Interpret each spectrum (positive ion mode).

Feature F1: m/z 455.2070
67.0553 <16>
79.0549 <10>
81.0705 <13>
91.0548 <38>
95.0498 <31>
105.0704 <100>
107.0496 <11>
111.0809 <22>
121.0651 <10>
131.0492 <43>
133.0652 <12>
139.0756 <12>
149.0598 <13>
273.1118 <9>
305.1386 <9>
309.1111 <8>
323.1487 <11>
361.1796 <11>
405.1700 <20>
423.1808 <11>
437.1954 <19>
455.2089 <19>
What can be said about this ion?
The ion is C26H31O7+. RT 234 s.
Peak assignments: 67.0553 C5H7+; 79.0549 C6H7+; 81.0705 C6H9+; 91.0548 C7H7+; 95.0498 C6H7O+; 105.0704 C8H9+; 107.0496 C7H7O+; 111.0809 C7H11O+; 121.0651 C8H9O+; 131.0492 C9H7O+; 133.0652 C9H9O+; 139.0756 C8H11O2+; 149.0598 C9H9O2+; 305.1386 C17H21O5+; 405.1700 C25H25O5+; 423.1808 C25H27O6+; 455.2089 C26H31O7+ precursor

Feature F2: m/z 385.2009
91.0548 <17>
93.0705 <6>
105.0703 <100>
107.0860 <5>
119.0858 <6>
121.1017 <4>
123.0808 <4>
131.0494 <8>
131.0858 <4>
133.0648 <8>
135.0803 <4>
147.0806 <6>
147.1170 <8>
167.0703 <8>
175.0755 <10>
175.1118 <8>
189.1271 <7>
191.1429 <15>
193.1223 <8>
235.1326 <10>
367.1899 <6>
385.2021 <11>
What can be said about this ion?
The ion is C23H29O5+. RT 234 s.
Peak assignments: 91.0548 C7H7+; 93.0705 C7H9+; 105.0703 C8H9+; 107.0860 C8H11+; 119.0858 C9H11+; 131.0494 C9H7O+; 133.0648 C9H9O+; 147.0806 C10H11O+; 147.1170 C11H15+; 167.0703 C9H11O3+; 175.0755 C11H11O2+; 175.1118 C12H15O+; 191.1429 C13H19O+; 193.1223 C12H17O2+; 385.2021 C23H29O5+ precursor

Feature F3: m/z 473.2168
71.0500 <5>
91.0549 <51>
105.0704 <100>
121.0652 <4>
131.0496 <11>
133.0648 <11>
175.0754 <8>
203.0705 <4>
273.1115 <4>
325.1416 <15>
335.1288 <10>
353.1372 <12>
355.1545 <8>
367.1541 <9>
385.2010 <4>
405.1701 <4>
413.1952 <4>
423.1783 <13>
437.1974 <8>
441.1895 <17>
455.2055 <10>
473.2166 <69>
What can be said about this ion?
The ion is C26H33O8+. RT 234 s.
Peak assignments: 71.0500 C4H7O+; 91.0549 C7H7+; 105.0704 C8H9+; 131.0496 C9H7O+; 133.0648 C9H9O+; 175.0754 C11H11O2+; 355.1545 C21H23O5+; 367.1541 C22H23O5+; 405.1701 C25H25O5+; 437.1974 C26H29O6+; 473.2166 C26H33O8+ precursor

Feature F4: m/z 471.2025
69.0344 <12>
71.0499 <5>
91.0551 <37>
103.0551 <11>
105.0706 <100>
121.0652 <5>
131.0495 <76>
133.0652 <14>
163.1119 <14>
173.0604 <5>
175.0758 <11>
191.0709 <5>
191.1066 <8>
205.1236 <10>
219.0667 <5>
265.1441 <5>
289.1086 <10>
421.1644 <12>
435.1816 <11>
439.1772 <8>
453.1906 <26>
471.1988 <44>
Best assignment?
The ion is C26H31O8+. RT 235 s.
Peak assignments: 69.0344 C4H5O+; 71.0499 C4H7O+; 91.0551 C7H7+; 103.0551 C8H7+; 105.0706 C8H9+; 121.0652 C8H9O+; 131.0495 C9H7O+; 133.0652 C9H9O+; 163.1119 C11H15O+; 173.0604 C11H9O2+; 175.0758 C11H11O2+; 191.0709 C11H11O3+; 191.1066 C12H15O2+; 205.1236 C13H17O2+; 219.0667 C12H11O4+; 265.1441 C15H21O4+; 289.1086 C16H17O5+; 435.1816 C26H27O6+; 439.1772 C25H27O7+; 471.1988 C26H31O8+ precursor

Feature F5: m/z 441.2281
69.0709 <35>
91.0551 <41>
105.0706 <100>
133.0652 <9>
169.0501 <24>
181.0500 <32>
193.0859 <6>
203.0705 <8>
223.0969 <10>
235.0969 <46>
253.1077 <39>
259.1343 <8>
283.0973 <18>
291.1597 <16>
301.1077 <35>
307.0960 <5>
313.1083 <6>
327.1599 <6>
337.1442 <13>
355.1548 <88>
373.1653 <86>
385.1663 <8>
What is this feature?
C26H33O6+; most likely C26H32O6 as [M+H]+. No structure assigned. RT 235 s.
Peak assignments: 69.0709 C5H9+; 91.0551 C7H7+; 105.0706 C8H9+; 133.0652 C9H9O+; 169.0501 C8H9O4+; 181.0500 C9H9O4+; 193.0859 C11H13O3+; 203.0705 C12H11O3+; 223.0969 C12H15O4+; 235.0969 C13H15O4+; 253.1077 C13H17O5+; 259.1343 C16H19O3+; 283.0973 C17H15O4+; 291.1597 C17H23O4+; 301.1077 C17H17O5+; 313.1083 C18H17O5+; 327.1599 C20H23O4+; 337.1442 C21H21O4+; 355.1548 C21H23O5+; 373.1653 C21H25O6+; 385.1663 C22H25O6+

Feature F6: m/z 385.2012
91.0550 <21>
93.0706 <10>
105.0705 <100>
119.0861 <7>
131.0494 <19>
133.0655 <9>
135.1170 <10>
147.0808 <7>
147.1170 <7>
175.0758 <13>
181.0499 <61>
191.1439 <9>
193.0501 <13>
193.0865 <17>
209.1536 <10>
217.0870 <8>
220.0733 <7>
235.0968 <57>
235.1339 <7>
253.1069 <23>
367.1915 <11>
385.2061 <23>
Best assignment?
Tentative composition C23H29O5+. RT 236 s.
Peak assignments: 91.0550 C7H7+; 93.0706 C7H9+; 105.0705 C8H9+; 119.0861 C9H11+; 131.0494 C9H7O+; 133.0655 C9H9O+; 135.1170 C10H15+; 147.0808 C10H11O+; 147.1170 C11H15+; 175.0758 C11H11O2+; 181.0499 C9H9O4+; 191.1439 C13H19O+; 193.0501 C10H9O4+; 193.0865 C11H13O3+; 209.1536 C13H21O2+; 217.0870 C13H13O3+; 235.0968 C13H15O4+; 235.1339 C14H19O3+; 367.1915 C23H27O4+; 385.2061 C23H29O5+ precursor

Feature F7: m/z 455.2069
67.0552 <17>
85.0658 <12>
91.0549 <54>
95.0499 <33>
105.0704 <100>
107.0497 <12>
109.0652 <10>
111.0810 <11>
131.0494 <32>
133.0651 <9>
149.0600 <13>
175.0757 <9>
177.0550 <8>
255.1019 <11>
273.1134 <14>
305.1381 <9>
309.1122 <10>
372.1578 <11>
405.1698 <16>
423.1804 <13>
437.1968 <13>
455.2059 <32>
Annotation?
The ion is C26H31O7+. RT 236 s.
Peak assignments: 67.0552 C5H7+; 85.0658 C5H9O+; 91.0549 C7H7+; 95.0499 C6H7O+; 105.0704 C8H9+; 107.0497 C7H7O+; 109.0652 C7H9O+; 111.0810 C7H11O+; 131.0494 C9H7O+; 133.0651 C9H9O+; 149.0600 C9H9O2+; 175.0757 C11H11O2+; 177.0550 C10H9O3+; 255.1019 C16H15O3+; 273.1134 C16H17O4+; 309.1122 C19H17O4+; 372.1578 C21H24O6+•; 405.1698 C25H25O5+; 423.1804 C25H27O6+; 437.1968 C26H29O6+; 455.2059 C26H31O7+ precursor

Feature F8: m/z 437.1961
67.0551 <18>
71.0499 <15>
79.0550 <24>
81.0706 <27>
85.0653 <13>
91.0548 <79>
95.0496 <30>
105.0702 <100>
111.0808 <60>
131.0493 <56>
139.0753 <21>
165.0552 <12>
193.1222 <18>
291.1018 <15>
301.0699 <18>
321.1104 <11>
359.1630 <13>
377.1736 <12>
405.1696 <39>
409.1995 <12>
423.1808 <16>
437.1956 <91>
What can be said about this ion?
Tentative composition C26H29O6+. RT 237 s.
Peak assignments: 67.0551 C5H7+; 71.0499 C4H7O+; 79.0550 C6H7+; 81.0706 C6H9+; 85.0653 C5H9O+; 91.0548 C7H7+; 95.0496 C6H7O+; 105.0702 C8H9+; 111.0808 C7H11O+; 131.0493 C9H7O+; 139.0753 C8H11O2+; 165.0552 C9H9O3+; 193.1222 C12H17O2+; 291.1018 C19H15O3+; 405.1696 C25H25O5+; 423.1808 C25H27O6+; 437.1956 C26H29O6+ precursor

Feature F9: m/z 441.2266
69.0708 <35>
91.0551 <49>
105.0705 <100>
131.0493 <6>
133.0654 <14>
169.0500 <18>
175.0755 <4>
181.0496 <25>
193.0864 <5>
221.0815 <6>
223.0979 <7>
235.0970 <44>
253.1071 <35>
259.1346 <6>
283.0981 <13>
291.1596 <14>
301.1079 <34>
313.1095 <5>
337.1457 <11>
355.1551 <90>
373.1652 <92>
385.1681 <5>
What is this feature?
C26H33O6+; most likely C26H32O6 as [M+H]+. No structure assigned. RT 238 s.
Peak assignments: 69.0708 C5H9+; 91.0551 C7H7+; 105.0705 C8H9+; 131.0493 C9H7O+; 133.0654 C9H9O+; 169.0500 C8H9O4+; 181.0496 C9H9O4+; 193.0864 C11H13O3+; 221.0815 C12H13O4+; 223.0979 C12H15O4+; 235.0970 C13H15O4+; 253.1071 C13H17O5+; 259.1346 C16H19O3+; 283.0981 C17H15O4+; 291.1596 C17H23O4+; 301.1079 C17H17O5+; 313.1095 C18H17O5+; 337.1457 C21H21O4+; 355.1551 C21H23O5+; 373.1652 C21H25O6+

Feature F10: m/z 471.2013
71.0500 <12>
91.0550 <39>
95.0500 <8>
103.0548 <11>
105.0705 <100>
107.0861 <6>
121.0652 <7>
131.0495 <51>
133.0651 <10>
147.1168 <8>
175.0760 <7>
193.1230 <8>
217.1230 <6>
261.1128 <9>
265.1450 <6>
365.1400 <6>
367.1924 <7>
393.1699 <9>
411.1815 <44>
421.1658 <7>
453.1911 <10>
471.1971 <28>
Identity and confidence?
The ion is C26H31O8+. RT 238 s.
Peak assignments: 71.0500 C4H7O+; 91.0550 C7H7+; 95.0500 C6H7O+; 103.0548 C8H7+; 105.0705 C8H9+; 107.0861 C8H11+; 121.0652 C8H9O+; 131.0495 C9H7O+; 133.0651 C9H9O+; 147.1168 C11H15+; 175.0760 C11H11O2+; 193.1230 C12H17O2+; 217.1230 C14H17O2+; 261.1128 C15H17O4+; 265.1450 C15H21O4+; 365.1400 C22H21O5+; 367.1924 C23H27O4+; 393.1699 C24H25O5+; 411.1815 C24H27O6+; 421.1658 C25H25O6+; 453.1911 C26H29O7+

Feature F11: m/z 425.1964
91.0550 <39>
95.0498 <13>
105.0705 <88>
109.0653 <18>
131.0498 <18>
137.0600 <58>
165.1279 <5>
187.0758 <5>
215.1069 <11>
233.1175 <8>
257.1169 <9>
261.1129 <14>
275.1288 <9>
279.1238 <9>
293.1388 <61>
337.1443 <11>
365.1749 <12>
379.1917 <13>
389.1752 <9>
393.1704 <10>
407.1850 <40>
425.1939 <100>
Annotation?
Unassigned. RT 238 s.

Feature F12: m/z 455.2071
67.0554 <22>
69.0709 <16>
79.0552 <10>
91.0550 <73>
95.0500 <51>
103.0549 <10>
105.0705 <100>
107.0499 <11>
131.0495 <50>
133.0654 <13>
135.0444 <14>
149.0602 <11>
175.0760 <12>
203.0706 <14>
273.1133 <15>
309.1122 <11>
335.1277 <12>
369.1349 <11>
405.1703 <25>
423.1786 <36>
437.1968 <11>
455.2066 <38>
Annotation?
The ion is C26H31O7+. RT 239 s.
Peak assignments: 67.0554 C5H7+; 69.0709 C5H9+; 79.0552 C6H7+; 91.0550 C7H7+; 95.0500 C6H7O+; 103.0549 C8H7+; 105.0705 C8H9+; 107.0499 C7H7O+; 131.0495 C9H7O+; 133.0654 C9H9O+; 135.0444 C8H7O2+; 149.0602 C9H9O2+; 175.0760 C11H11O2+; 203.0706 C12H11O3+; 273.1133 C16H17O4+; 309.1122 C19H17O4+; 369.1349 C21H21O6+; 405.1703 C25H25O5+; 437.1968 C26H29O6+; 455.2066 C26H31O7+ precursor

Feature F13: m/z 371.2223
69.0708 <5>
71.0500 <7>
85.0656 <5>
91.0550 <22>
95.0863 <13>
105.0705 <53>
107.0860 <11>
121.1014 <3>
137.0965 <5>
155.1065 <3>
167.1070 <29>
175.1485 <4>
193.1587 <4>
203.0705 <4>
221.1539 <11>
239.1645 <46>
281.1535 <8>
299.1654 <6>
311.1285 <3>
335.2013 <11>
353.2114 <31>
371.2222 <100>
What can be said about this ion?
The ion is C23H31O4+. RT 239 s.
Peak assignments: 69.0708 C5H9+; 71.0500 C4H7O+; 85.0656 C5H9O+; 91.0550 C7H7+; 95.0863 C7H11+; 105.0705 C8H9+; 107.0860 C8H11+; 121.1014 C9H13+; 137.0965 C9H13O+; 155.1065 C9H15O2+; 167.1070 C10H15O2+; 175.1485 C13H19+; 193.1587 C13H21O+; 203.0705 C12H11O3+; 221.1539 C14H21O2+; 239.1645 C14H23O3+; 299.1654 C19H23O3+; 335.2013 C23H27O2+; 353.2114 C23H29O3+; 371.2222 C23H31O4+ precursor

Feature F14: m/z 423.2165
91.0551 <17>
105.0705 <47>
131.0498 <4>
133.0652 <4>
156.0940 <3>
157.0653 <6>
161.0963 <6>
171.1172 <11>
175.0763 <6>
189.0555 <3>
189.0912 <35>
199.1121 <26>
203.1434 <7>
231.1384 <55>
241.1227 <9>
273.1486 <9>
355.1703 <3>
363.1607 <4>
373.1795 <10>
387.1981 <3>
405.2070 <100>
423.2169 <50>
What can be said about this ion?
The ion is C26H31O5+. RT 239 s.
Peak assignments: 91.0551 C7H7+; 105.0705 C8H9+; 133.0652 C9H9O+; 157.0653 C11H9O+; 161.0963 C11H13O+; 171.1172 C13H15+; 175.0763 C11H11O2+; 189.0912 C12H13O2+; 199.1121 C14H15O+; 203.1434 C14H19O+; 231.1384 C15H19O2+; 241.1227 C16H17O2+; 273.1486 C17H21O3+; 363.1607 C23H23O4+; 405.2070 C26H29O4+; 423.2169 C26H31O5+ precursor

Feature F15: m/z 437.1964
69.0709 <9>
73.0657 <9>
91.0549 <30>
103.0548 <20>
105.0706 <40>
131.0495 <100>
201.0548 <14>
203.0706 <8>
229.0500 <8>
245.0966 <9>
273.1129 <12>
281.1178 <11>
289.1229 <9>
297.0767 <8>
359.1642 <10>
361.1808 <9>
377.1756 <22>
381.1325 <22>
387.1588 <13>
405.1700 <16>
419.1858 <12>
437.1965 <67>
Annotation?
The ion is C26H29O6+. RT 240 s.
Peak assignments: 69.0709 C5H9+; 73.0657 C4H9O+; 91.0549 C7H7+; 103.0548 C8H7+; 105.0706 C8H9+; 131.0495 C9H7O+; 201.0548 C12H9O3+; 203.0706 C12H11O3+; 229.0500 C13H9O4+; 245.0966 C18H13O+; 273.1129 C16H17O4+; 281.1178 C18H17O3+; 289.1229 C20H17O2+; 297.0767 C17H13O5+; 359.1642 C24H23O3+; 361.1808 C24H25O3+; 377.1756 C24H25O4+; 405.1700 C25H25O5+; 419.1858 C26H27O5+; 437.1965 C26H29O6+ precursor

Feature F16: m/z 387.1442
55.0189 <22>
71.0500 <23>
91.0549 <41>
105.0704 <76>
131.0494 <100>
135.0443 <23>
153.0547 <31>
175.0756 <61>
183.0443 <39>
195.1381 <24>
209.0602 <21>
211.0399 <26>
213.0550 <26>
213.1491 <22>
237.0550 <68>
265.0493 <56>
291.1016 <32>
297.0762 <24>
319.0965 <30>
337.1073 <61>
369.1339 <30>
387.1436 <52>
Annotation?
The ion is C21H23O7+. RT 240 s.
Peak assignments: 55.0189 C3H3O+; 71.0500 C4H7O+; 91.0549 C7H7+; 105.0704 C8H9+; 131.0494 C9H7O+; 135.0443 C8H7O2+; 153.0547 C8H9O3+; 175.0756 C11H11O2+; 183.0443 C12H7O2+; 209.0602 C14H9O2+; 211.0399 C13H7O3+; 213.0550 C13H9O3+; 237.0550 C15H9O3+; 291.1016 C19H15O3+; 297.0762 C17H13O5+; 319.0965 C20H15O4+; 337.1073 C20H17O5+; 369.1339 C21H21O6+; 387.1436 C21H23O7+ precursor

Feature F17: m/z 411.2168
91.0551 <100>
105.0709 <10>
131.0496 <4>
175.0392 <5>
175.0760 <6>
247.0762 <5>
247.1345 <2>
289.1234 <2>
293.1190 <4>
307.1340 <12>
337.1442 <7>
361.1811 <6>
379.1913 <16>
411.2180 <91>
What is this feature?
The ion is C25H31O5+. RT 241 s.
Peak assignments: 91.0551 C7H7+; 105.0709 C8H9+; 131.0496 C9H7O+; 175.0392 C10H7O3+; 175.0760 C11H11O2+; 307.1340 C20H19O3+; 337.1442 C21H21O4+; 361.1811 C24H25O3+; 379.1913 C24H27O4+; 411.2180 C25H31O5+ precursor

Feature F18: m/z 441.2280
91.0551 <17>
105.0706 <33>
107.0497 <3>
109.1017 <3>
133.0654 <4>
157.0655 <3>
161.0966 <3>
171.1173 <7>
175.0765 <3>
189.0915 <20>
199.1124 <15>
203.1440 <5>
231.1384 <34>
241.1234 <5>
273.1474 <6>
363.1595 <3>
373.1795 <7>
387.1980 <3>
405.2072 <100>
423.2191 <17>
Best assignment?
Tentative composition C26H33O6+. RT 241 s.
Peak assignments: 91.0551 C7H7+; 105.0706 C8H9+; 171.1173 C13H15+; 189.0915 C12H13O2+; 199.1124 C14H15O+; 203.1440 C14H19O+; 231.1384 C15H19O2+; 241.1234 C16H17O2+; 405.2072 C26H29O4+; 423.2191 C26H31O5+

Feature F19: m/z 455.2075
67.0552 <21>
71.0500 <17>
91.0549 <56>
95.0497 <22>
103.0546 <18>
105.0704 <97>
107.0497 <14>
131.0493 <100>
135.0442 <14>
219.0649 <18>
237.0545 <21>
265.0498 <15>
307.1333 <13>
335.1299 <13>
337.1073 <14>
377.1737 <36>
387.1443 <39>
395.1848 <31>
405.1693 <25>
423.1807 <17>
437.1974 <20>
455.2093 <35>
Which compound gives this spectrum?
The ion is C26H31O7+. RT 241 s.
Peak assignments: 67.0552 C5H7+; 71.0500 C4H7O+; 91.0549 C7H7+; 95.0497 C6H7O+; 103.0546 C8H7+; 105.0704 C8H9+; 107.0497 C7H7O+; 131.0493 C9H7O+; 135.0442 C8H7O2+; 265.0498 C16H9O4+; 307.1333 C20H19O3+; 335.1299 C21H19O4+; 337.1073 C20H17O5+; 387.1443 C21H23O7+; 423.1807 C25H27O6+; 437.1974 C26H29O6+; 455.2093 C26H31O7+ precursor

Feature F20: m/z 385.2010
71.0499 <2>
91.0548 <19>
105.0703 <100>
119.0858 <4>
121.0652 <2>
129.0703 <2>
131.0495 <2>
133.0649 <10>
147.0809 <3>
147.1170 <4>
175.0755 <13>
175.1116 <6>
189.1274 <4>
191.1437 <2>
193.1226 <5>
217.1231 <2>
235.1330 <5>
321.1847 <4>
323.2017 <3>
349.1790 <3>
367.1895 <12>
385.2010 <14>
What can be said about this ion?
The ion is C23H29O5+. RT 242 s.
Peak assignments: 91.0548 C7H7+; 105.0703 C8H9+; 133.0649 C9H9O+; 147.1170 C11H15+; 175.0755 C11H11O2+; 175.1116 C12H15O+; 189.1274 C13H17O+; 193.1226 C12H17O2+; 235.1330 C14H19O3+; 385.2010 C23H29O5+ precursor

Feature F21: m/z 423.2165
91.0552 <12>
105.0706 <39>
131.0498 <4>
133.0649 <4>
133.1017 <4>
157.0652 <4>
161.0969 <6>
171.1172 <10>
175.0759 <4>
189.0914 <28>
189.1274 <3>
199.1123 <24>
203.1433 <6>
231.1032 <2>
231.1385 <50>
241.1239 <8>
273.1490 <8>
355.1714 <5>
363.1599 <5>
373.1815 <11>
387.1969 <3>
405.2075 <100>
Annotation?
The ion is C26H31O5+. RT 242 s.
Peak assignments: 91.0552 C7H7+; 105.0706 C8H9+; 133.1017 C10H13+; 157.0652 C11H9O+; 161.0969 C11H13O+; 171.1172 C13H15+; 189.0914 C12H13O2+; 199.1123 C14H15O+; 203.1433 C14H19O+; 231.1385 C15H19O2+; 241.1239 C16H17O2+; 273.1490 C17H21O3+; 355.1714 C25H23O2+; 363.1599 C23H23O4+; 373.1815 C25H25O3+; 405.2075 C26H29O4+

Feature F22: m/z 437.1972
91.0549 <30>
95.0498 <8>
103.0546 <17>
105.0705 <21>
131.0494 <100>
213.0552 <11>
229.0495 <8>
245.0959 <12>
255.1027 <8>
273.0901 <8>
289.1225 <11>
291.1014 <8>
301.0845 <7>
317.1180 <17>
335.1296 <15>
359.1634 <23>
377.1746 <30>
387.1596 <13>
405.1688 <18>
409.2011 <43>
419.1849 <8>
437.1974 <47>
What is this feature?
The ion is C26H29O6+. RT 242 s.
Peak assignments: 91.0549 C7H7+; 95.0498 C6H7O+; 103.0546 C8H7+; 105.0705 C8H9+; 131.0494 C9H7O+; 213.0552 C13H9O3+; 255.1027 C16H15O3+; 289.1225 C20H17O2+; 317.1180 C21H17O3+; 335.1296 C21H19O4+; 387.1596 C25H23O4+; 409.2011 C25H29O5+; 437.1974 C26H29O6+ precursor

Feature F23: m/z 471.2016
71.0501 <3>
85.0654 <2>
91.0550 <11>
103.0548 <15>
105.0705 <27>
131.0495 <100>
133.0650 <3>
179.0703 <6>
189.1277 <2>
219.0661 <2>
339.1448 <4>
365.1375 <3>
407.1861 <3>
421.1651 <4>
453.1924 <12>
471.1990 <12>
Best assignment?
The ion is C26H31O8+. RT 243 s.
Peak assignments: 91.0550 C7H7+; 103.0548 C8H7+; 105.0705 C8H9+; 131.0495 C9H7O+; 179.0703 C10H11O3+; 453.1924 C26H29O7+; 471.1990 C26H31O8+ precursor

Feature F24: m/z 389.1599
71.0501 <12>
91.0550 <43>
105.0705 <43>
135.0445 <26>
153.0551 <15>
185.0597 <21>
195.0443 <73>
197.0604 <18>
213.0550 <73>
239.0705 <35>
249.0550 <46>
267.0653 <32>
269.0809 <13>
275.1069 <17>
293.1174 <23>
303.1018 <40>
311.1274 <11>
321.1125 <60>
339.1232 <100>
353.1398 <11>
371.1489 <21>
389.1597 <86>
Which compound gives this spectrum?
The ion is C21H25O7+. RT 243 s.
Peak assignments: 71.0501 C4H7O+; 91.0550 C7H7+; 105.0705 C8H9+; 135.0445 C8H7O2+; 153.0551 C8H9O3+; 185.0597 C12H9O2+; 195.0443 C13H7O2+; 197.0604 C13H9O2+; 213.0550 C13H9O3+; 239.0705 C15H11O3+; 269.0809 C16H13O4+; 275.1069 C19H15O2+; 293.1174 C19H17O3+; 303.1018 C20H15O3+; 321.1125 C20H17O4+; 339.1232 C20H19O5+; 353.1398 C21H21O5+; 371.1489 C21H23O6+; 389.1597 C21H25O7+ precursor

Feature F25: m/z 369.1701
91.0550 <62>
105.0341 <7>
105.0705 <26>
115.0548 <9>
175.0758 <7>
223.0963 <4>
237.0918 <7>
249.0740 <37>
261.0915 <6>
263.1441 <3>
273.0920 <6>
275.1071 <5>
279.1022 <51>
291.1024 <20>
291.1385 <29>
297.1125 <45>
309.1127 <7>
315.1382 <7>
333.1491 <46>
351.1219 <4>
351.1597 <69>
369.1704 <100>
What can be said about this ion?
The ion is C22H25O5+. RT 243 s.
Peak assignments: 91.0550 C7H7+; 105.0341 C7H5O+; 105.0705 C8H9+; 115.0548 C9H7+; 175.0758 C11H11O2+; 237.0918 C16H13O2+; 263.1441 C19H19O+; 273.0920 C19H13O2+; 275.1071 C19H15O2+; 279.1022 C18H15O3+; 291.1024 C19H15O3+; 291.1385 C20H19O2+; 297.1125 C18H17O4+; 309.1127 C19H17O4+; 315.1382 C22H19O2+; 333.1491 C22H21O3+; 351.1597 C22H23O4+; 369.1704 C22H25O5+ precursor

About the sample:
Organism or sample type: Secamone ligustrifolia
Mass spectrometer: Q Exactive
Study design: A toy ecometabolomics dataset of leaf extracts from many tropical plant species, each species sampled once or twice. It was built for a workshop on synthesising plant metabolomics with biodiversity and ecology. There is no treatment contrast.
Run details: material: leaves; extract: ethyl acetate (100%); method: Q Exactive, reverse phase C18, ESI positive
Dataset: sdiv ecometabolomics toydataset
MassIVE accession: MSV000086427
